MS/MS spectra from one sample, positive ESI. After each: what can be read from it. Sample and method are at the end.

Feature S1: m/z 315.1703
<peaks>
135.0917 = 11 <C8H11N2+>,
137.0836 = 2,
237.1388 = 10 <C16H17N2+ (C2H6O3 lost)>,
269.1646 = 4 <C17H21N2O+ (CH2O2 lost)>,
274.1479 = 7,
283.1439 = 71 <C17H19N2O2+ (CH4O lost)>,
284.1523 = 2,
286.1430 = 2,
315.1702 = 100 <C18H23N2O3+ precursor>
</peaks>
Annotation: C18H23N2O3+; most likely C18H22N2O3 as [M+H]+. No structure assigned. (p = 0.90). Retention time: 8.3 min.

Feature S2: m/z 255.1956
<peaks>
83.0855 = 2 <C6H11+>,
93.0701 = 6 <C7H9+>,
95.0856 = 17 <C7H11+>,
97.1014 = 2 <C7H13+>,
99.0803 = 5 <C6H11O+>,
105.0700 = 6 <C8H9+>,
107.0855 = 27 <C8H11+>,
109.1013 = 32 <C8H13+>,
119.0856 = 6 <C9H11+>,
121.1015 = 14 <C9H13+>,
125.0961 = 27 <C8H13O+>,
127.1118 = 17 <C8H15O+>,
133.1012 = 40 <C10H13+>,
135.1167 = 8 <C10H15+>,
139.1122 = 2 <C9H15O+>,
143.1068 = 18 <C8H15O2+>,
145.1010 = 10,
147.1168 = 32,
149.1327 = 17 <C11H17+>,
151.1118 = 6 <C10H15O+>,
159.1170 = 100 <C12H15+ (C3H12O3 lost)>,
161.1329 = 14 <C12H17+ (C3H10O3 lost)>,
163.1118 = 3,
165.1274 = 2 <C11H17O+ (C4H10O2 lost)>,
177.1277 = 2 <C12H17O+ (C3H10O2 lost)>,
177.1639 = 3 <C13H21+ (C2H6O3 lost)>,
201.1640 = 24 <C15H21+ (3 H2O lost)>,
211.1687 = 10,
219.1745 = 48 <C15H23O+ (2 H2O lost)>,
237.1850 = 17 <C15H25O2+ (H2O lost)>
</peaks>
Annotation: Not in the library, but it fragments like 1-methyl-4-(6-methylhept-5-en-2-yl)-2,3-dioxabicyclo[2.2.2]oct-5-ene (CC(C)=CCCC(C)C12C=CC(C)(CC1)OO2) offset by +18.0106 = +H2O. That gives C15H27O3+. Treat the relationship as a lead only. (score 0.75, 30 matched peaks). Retention time: 8.6 min.

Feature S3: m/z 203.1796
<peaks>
81.0701 = 14 <C6H9+>,
84.9597 = 21,
91.8908 = 2,
93.0698 = 4 <C7H9+>,
95.0856 = 47 <C7H11+>,
105.0698 = 10 <C8H9+ (C7H14 lost)>,
107.0854 = 15 <C8H11+ (C7H12 lost)>,
109.1013 = 44 <C8H13+ (C7H10 lost)>,
119.0855 = 43 <C9H11+ (C6H12 lost)>,
121.1012 = 8 <C9H13+ (C6H10 lost)>,
123.1167 = 14 <C9H15+ (C6H8 lost)>,
133.1010 = 39 <C10H13+ (C5H10 lost)>,
143.9966 = 4,
147.1169 = 27 <C11H15+ (C4H8 lost)>,
161.1327 = 28 <C12H17+ (C3H6 lost)>,
162.0072 = 17,
171.0895 = 2,
173.1067 = 2,
175.1479 = 15 <C13H19+ (C2H4 lost)>,
185.1073 = 3,
203.1795 = 100 <C15H23+ precursor>
</peaks>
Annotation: Ion formula C15H23+; adduct and structure open. (p = 1.00). Retention time: 8.7 min.

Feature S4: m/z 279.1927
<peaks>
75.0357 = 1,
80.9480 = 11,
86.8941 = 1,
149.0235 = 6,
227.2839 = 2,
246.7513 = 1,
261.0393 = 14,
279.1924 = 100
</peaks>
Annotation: Not annotated. Retention time: 8.7 min.

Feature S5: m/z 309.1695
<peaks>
79.0544 = 3 <C6H7+>,
81.0701 = 18 <C6H9+>,
93.0699 = 13 <C7H9+>,
95.0856 = 4 <C7H11+>,
105.0699 = 37 <C8H9+>,
107.0855 = 33 <C8H11+>,
109.0650 = 31 <C7H9O+>,
119.0856 = 4 <C9H11+>,
123.0803 = 5 <C8H11O+>,
125.0599 = 13 <C7H9O2+>,
129.0702 = 4 <C10H9+>,
131.0859 = 5 <C10H11+>,
133.1014 = 4 <C10H13+>,
143.0857 = 17 <C11H11+>,
145.1015 = 4 <C11H13+>,
157.1011 = 17 <C12H13+>,
159.0809 = 4 <C11H11O+>,
159.1168 = 6 <C12H15+>,
169.1011 = 11 <C13H13+>,
171.1167 = 12 <C13H15+>,
173.1331 = 3 <C13H17+>,
175.1121 = 3 <C12H15O+>,
176.9925 = 3,
183.1172 = 12 <C14H15+>,
185.1324 = 28 <C14H17+>,
189.1274 = 3 <C13H17O+>,
195.1163 = 18 <C15H15+>,
200.8569 = 2,
201.1268 = 13 <C14H17O+>,
202.1647 = 3,
213.1274 = 14 <C15H17O+ (C2H8O4 lost)>,
231.1382 = 17 <C15H19O2+ (C2H6O3 lost)>,
249.1495 = 3 <C15H21O3+ (C2H4O2 lost)>,
291.1576 = 21,
309.1681 = 100 <C17H25O5+ precursor>
</peaks>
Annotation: C17H25O5+; most likely C17H24O5 as [M+H]+. No structure assigned. Class: Prenol lipids. (p = 0.84). Retention time: 8.7 min.

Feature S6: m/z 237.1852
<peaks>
81.0701 = 9 <C6H9+>,
83.0857 = 2,
93.0700 = 2,
95.0855 = 100 <C7H11+>,
97.1011 = 11 <C7H13+>,
107.0853 = 15 <C8H11+>,
109.1012 = 49 <C8H13+>,
121.1011 = 26 <C9H13+>,
123.1169 = 15 <C9H15+>,
135.1167 = 4,
139.1117 = 2,
145.1011 = 3,
149.0965 = 3,
159.1169 = 9 <C12H15+ (C3H10O2 lost)>,
160.0690 = 8,
161.1328 = 3,
163.1118 = 4,
163.1481 = 10 <C12H19+ (C3H6O2 lost)>,
172.9770 = 4,
177.1273 = 2,
191.1795 = 4,
201.1638 = 8 <C15H21+ (2 H2O lost)>,
219.1743 = 18 <C15H23O+ (H2O lost)>,
237.1847 = 47 <C15H25O2+ precursor>
</peaks>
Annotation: Ion formula C15H25O2+; adduct and structure open. (p = 1.00). Retention time: 8.8 min.

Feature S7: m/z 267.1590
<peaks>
81.0701 = 35 <C6H9+>,
91.0536 = 5 <C7H7+>,
93.0699 = 19 <C7H9+>,
93.9409 = 5,
95.0854 = 8 <C7H11+>,
101.0599 = 25 <C5H9O2+>,
105.0700 = 8 <C8H9+>,
107.0855 = 10 <C8H11+>,
109.0647 = 48 <C7H9O+>,
119.0857 = 23 <C9H11+>,
121.1013 = 54 <C9H13+>,
123.0801 = 16 <C8H11O+>,
125.0599 = 7 <C7H9O2+>,
127.0759 = 5 <C7H11O2+>,
133.1014 = 6 <C10H13+>,
141.0904 = 10 <C8H13O2+>,
142.1238 = 5,
143.0859 = 7 <C11H11+>,
147.1171 = 9 <C11H15+>,
156.2009 = 4,
157.1019 = 8 <C12H13+>,
159.1174 = 9 <C12H15+>,
161.0962 = 7 <C11H13O+>,
173.1330 = 6 <C13H17+ (C2H6O4 lost)>,
177.1270 = 6 <C12H17O+ (C3H6O3 lost)>,
185.1325 = 8 <C14H17+ (CH6O4 lost)>,
191.1426 = 9 <C13H19O+ (C2H4O3 lost)>,
193.1218 = 6 <C12H17O2+ (C3H6O2 lost)>,
201.1277 = 7 <C14H17O+ (CH6O3 lost)>,
203.1429 = 34 <C14H19O+ (CH2O2 + H2O lost)>,
219.1380 = 21 <C14H19O2+ (CH4O2 lost)>,
220.9069 = 5,
231.1383 = 32 <C15H19O2+ (2 H2O lost)>,
249.1486 = 32 <C15H21O3+ (H2O lost)>,
249.1847 = 46,
267.1582 = 100 <C15H23O4+ precursor>
</peaks>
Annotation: Ion formula C15H23O4+; adduct and structure open. (p = 1.00). Retention time: 8.8 min.

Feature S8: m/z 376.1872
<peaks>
85.0397 = 4,
113.1072 = 3,
120.0808 = 100 <C8H10N+>,
141.1022 = 45 <C7H13N2O+>,
166.0863 = 38 <C9H12NO2+>,
169.0976 = 16 <C8H13N2O2+>,
211.1078 = 71 <C10H15N2O3+>
</peaks>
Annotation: C19H26N3O5+; most likely C19H25N3O5 as [M+H]+. No structure assigned. Class: Carboxylic acids and derivatives. (p = 0.98). Retention time: 8.8 min.
Possible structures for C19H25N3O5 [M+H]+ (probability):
  CC(C)CC1NC(=O)C(CC(=O)NC(Cc2ccccc2)C(=O)O)NC1=O (in silico) 0.22
  none of these 0.78

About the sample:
Organism: Fusarium culmorum
Acquired on: Q-Exactive
Study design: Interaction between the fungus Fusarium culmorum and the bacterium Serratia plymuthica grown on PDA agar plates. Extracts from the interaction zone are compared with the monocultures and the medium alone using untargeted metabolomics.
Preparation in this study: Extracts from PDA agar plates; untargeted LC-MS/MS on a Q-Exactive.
Medium: PDA agar
Treatment: monoculture
Data set: Fusarium - Serratia Interaction
